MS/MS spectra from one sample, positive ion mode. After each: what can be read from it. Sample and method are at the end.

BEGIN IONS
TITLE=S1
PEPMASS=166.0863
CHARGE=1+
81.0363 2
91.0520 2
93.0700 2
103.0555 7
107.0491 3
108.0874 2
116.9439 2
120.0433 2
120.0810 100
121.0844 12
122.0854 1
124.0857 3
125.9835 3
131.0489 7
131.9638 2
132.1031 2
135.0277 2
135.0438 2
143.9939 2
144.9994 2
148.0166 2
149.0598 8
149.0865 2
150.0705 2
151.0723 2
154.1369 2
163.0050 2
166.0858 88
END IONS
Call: Fragment formulas: 149.0598 C9H9O2+, 120.0810 C8H10N+, 103.0555 C8H7+. Phenylalanine, NC(Cc1ccccc1)C(=O)O; C9H11NO2, [M+H]+. No standard was run. Class: Carboxylic acids and derivatives. Confidence 0.91. Retention 47 s.
Candidates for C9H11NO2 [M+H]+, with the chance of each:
- 0.91 Phenylalanine, NC(Cc1ccccc1)C(=O)O
- 0.09 none of these

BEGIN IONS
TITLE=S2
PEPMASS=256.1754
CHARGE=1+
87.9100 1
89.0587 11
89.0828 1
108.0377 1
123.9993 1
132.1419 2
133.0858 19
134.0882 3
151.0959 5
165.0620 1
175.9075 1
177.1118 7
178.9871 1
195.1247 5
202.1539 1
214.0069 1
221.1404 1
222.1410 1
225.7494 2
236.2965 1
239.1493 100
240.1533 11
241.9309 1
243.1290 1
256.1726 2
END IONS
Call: Peaks explained: 239.1493 C10H23O6+, 177.1118 C8H17O4+, 151.0959 C6H15O4+, 133.0858 C6H13O3+, 89.0587 C4H9O2+. pentaethylene glycol, OCCOCCOCCOCCOCCO; C10H22O6, [M+NH4]+. No standard was run. Class: Organooxygen compounds. Confidence 0.90. Retention 116 s.
Candidates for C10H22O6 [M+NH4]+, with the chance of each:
- 0.90 pentaethylene glycol, OCCOCCOCCOCCOCCO
- 0.10 none of these

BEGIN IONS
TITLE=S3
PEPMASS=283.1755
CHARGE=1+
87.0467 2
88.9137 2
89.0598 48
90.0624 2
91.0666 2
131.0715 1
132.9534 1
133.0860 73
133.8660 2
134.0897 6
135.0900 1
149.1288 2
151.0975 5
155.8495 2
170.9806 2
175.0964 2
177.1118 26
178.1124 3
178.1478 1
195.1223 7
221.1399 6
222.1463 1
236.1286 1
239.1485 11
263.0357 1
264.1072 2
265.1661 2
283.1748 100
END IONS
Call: C12H26O7, [M+H]+: Hexaethylene glycol or an isomer (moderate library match). OCCOCCOCCOCCOCCOCCO. Compound class: Organic oxygen compounds / Organooxygen compounds. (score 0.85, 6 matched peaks). Retention 131 s.

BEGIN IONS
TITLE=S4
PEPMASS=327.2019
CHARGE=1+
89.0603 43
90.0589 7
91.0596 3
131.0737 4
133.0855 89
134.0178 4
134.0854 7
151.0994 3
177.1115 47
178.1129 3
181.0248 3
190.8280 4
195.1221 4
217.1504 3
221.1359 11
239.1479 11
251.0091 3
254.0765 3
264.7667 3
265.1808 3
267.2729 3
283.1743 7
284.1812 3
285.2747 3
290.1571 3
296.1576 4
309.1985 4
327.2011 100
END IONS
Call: heptaethylene glycol, OCCOCCOCCOCCOCCOCCOCCO; C14H30O8, [M+H]+. No standard was run. Confidence 0.93. Retention 144 s.
Candidates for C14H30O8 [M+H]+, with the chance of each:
- 0.93 heptaethylene glycol, OCCOCCOCCOCCOCCOCCOCCO
- 0.07 none of these

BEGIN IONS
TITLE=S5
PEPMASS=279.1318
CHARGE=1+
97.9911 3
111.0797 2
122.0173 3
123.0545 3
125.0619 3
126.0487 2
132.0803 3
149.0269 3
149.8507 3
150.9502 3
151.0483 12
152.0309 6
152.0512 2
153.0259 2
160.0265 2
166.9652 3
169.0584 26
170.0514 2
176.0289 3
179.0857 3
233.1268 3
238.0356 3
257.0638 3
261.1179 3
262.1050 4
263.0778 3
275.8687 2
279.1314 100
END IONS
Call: Ion C12H20N2NaO4+, likely [M+Na]+ of C12H20N2O4; structure open. Class: Carboxylic acids and derivatives. Another ion of the same compound would help confirm this. Confidence 0.92. Retention 173 s.

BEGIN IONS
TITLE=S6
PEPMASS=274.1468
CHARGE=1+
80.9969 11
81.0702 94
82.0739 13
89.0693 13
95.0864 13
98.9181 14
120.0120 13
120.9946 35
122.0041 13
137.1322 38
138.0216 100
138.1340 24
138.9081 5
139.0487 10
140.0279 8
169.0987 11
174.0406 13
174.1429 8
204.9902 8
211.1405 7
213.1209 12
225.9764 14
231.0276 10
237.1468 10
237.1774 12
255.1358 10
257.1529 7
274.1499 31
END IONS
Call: Peaks explained: 138.0216 C3H8NO3S+, 137.1322 C10H17+, 81.0702 C6H9+. Ion C13H24NO3S+, likely [M+H]+ of C13H23NO3S; structure open. Confidence 0.92. Retention 209 s.
Candidates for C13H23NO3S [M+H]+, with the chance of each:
- 0.14 CC1(C)C2CCC1(C)C(NC(=O)CS(C)(=O)=O)C2 (in silico)
- 0.86 none of these

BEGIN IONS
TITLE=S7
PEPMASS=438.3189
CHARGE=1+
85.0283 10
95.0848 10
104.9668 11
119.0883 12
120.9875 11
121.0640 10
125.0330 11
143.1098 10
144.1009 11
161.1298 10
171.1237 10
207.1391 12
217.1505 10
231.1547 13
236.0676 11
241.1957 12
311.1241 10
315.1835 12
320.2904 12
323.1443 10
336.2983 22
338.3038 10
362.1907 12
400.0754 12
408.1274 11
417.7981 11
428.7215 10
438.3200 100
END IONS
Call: Peaks explained: 338.3038 C21H40NO2+, 207.1391 C13H19O2+, 144.1009 C7H14NO2+, 121.0640 C8H9O+, 95.0848 C7H11+, 85.0283 C4H5O2+. CAR 18:3;O, C25H43NO5, [M+H]+; acylcarnitine by its class-specific fragments. Only the carbons, unsaturation and extra oxygens of the chain are known. Retention 304 s.

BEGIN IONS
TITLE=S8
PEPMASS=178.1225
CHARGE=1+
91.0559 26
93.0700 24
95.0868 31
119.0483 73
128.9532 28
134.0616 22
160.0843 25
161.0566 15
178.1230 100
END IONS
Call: Ion formula C11H16NO+; adduct and structure open. Confidence 0.95. Retention 443 s.

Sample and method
Organism or sample type: Homo sapiens
Mass spectrometer: maXis
Treatment: common beauty products applied
Time: week 4
Method: C18 positive ESI, maXis Q-TOF
Clinical group: healthy
Material: skin swab, Armpit
Title: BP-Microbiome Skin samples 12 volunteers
